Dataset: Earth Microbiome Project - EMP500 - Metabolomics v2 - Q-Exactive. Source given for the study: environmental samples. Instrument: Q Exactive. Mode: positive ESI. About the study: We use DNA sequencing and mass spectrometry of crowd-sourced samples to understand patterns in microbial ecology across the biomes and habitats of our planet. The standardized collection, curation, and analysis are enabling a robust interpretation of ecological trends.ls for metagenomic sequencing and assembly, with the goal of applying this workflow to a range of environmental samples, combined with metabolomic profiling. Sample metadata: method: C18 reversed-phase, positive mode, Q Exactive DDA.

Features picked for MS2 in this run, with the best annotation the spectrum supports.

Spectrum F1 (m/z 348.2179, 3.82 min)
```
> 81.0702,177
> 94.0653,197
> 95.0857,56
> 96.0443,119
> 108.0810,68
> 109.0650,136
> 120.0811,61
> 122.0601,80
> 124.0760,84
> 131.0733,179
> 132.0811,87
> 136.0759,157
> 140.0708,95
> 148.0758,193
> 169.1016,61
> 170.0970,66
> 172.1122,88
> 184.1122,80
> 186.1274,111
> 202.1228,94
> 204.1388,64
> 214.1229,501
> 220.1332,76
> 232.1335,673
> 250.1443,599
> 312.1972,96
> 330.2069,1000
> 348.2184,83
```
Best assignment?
Peaks explained: 330.2069 C20H28NO3+, 250.1443 C14H20NO3+, 232.1335 C14H18NO2+, 214.1229 C14H16NO+, 148.0758 C9H10NO+, 94.0653 C6H8N+. C20H30NO4+; most likely C20H29NO4 as [M+H]+. No structure assigned.
Ranked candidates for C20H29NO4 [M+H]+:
  [C-]#[N+]C(C)CC1CCC2OC3CC2(CC2OC4(CCCCC4)OC32)O1 (0.10)
  N#CCCC1CCC2OCC34CCC2(CC3OC2(CCCCC2)O4)O1 (0.03)
  something else (0.87)

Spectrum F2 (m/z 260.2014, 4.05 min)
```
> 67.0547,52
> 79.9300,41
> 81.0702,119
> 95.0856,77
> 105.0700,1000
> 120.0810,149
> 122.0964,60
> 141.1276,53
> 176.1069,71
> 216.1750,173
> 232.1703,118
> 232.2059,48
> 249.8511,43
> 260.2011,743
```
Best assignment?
Fragments: 216.1750 C15H22N+, 120.0810 C8H10N+, 105.0700 C8H9+. The ion is C17H26NO+.

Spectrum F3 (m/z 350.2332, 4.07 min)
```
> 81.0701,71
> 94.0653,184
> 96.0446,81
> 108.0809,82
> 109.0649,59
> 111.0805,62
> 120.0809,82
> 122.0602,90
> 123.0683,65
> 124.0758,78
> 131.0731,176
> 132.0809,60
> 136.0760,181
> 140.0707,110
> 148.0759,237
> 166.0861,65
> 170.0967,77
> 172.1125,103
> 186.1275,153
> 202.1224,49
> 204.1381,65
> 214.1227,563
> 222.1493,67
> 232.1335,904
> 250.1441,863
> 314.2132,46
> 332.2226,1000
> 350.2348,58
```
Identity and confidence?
Peaks explained: 332.2226 C20H30NO3+, 250.1441 C14H20NO3+, 232.1335 C14H18NO2+. The ion is C20H32NO4+.

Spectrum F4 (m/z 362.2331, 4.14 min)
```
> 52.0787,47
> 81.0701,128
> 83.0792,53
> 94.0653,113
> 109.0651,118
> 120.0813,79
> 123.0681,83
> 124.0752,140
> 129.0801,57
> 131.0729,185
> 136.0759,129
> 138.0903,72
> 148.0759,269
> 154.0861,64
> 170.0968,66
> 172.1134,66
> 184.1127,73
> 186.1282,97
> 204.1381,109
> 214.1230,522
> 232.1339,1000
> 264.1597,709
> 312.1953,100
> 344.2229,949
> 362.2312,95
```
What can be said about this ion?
Fragments: 344.2229 C21H30NO3+, 264.1597 C15H22NO3+, 232.1339 C14H18NO2+, 214.1230 C14H16NO+, 148.0759 C9H10NO+, 124.0752 C7H10NO+. The ion is C21H32NO4+.
Ranked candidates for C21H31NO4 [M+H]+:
  CCCCCC(=O)CC=C1CCCC(=O)N1CC#CCCCC(=O)OC (0.11)
  CCC=CCC(O)CC=C1C(=NOC)C=CC1CC=CCCCC(=O)O (0.09)
  CCCCCC(=O)C=CC1C(=N)CC(=O)C1CC=CCCCC(=O)OC (in silico) (0.03)
  something else (0.77)

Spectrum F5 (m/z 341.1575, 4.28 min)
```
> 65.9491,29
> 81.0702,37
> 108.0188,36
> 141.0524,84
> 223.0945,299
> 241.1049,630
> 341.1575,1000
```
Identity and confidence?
Peaks explained: 241.1049 C10H18NaO5+, 223.0945 C10H16NaO4+, 141.0524 C5H10NaO3+, 81.0702 C6H9+. C15H26NaO7+; most likely C15H26O7 as [M+Na]+. No structure assigned.
